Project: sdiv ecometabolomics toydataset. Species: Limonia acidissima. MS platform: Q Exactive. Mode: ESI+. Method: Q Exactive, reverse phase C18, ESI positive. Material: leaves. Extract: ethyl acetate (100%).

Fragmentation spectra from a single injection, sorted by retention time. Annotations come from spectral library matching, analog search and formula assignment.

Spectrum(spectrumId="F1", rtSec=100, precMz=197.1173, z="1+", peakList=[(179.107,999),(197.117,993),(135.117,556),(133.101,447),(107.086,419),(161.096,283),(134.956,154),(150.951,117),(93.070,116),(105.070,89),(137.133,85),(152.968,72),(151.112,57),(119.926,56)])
Putatively Loliolide (C11H16O3, [M+H]+): CC1(C)CC(O)CC2(C)OC(=O)C=C12. Class: Organoheterocyclic compounds / Benzofurans.

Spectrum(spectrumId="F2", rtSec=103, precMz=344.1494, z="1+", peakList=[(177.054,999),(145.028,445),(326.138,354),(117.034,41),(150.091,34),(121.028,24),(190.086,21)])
C19H22NO5+; most likely C19H21NO5 as [M+H]+. No structure assigned. Likely class: Cinnamic acids and derivatives.

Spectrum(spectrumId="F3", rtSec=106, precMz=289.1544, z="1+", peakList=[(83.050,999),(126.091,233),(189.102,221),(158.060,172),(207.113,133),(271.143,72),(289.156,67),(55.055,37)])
C16H21N2O3+; most likely C16H20N2O3 as [M+H]+. No structure assigned.

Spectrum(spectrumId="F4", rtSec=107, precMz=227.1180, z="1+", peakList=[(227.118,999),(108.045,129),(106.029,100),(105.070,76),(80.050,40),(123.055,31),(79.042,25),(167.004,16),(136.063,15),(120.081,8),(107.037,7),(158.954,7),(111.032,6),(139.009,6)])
Ion formula C14H15N2O+; adduct and structure open. Likely class: Pyridines and derivatives.

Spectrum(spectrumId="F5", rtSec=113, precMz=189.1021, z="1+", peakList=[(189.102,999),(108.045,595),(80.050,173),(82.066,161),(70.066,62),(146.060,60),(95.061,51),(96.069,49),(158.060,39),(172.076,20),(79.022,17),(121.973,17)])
Ion formula C11H13N2O+; adduct and structure open.

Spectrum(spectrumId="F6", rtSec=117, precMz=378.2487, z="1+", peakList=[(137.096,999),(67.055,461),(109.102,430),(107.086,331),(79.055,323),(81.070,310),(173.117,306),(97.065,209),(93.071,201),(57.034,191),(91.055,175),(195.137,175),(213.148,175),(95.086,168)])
C18H36NO7+; most likely C18H32O7 as [M+NH4]+. No structure assigned.

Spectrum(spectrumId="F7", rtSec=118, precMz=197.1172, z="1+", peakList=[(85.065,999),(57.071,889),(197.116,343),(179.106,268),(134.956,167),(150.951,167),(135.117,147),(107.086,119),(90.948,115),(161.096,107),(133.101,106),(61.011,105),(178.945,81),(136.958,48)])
Ion formula C11H17O3+; adduct and structure open.

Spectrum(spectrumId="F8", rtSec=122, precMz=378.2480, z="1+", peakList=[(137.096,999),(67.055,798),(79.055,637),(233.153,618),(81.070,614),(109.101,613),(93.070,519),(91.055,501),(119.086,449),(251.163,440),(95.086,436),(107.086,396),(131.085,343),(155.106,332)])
C18H36NO7+; most likely C18H32O7 as [M+NH4]+. No structure assigned.
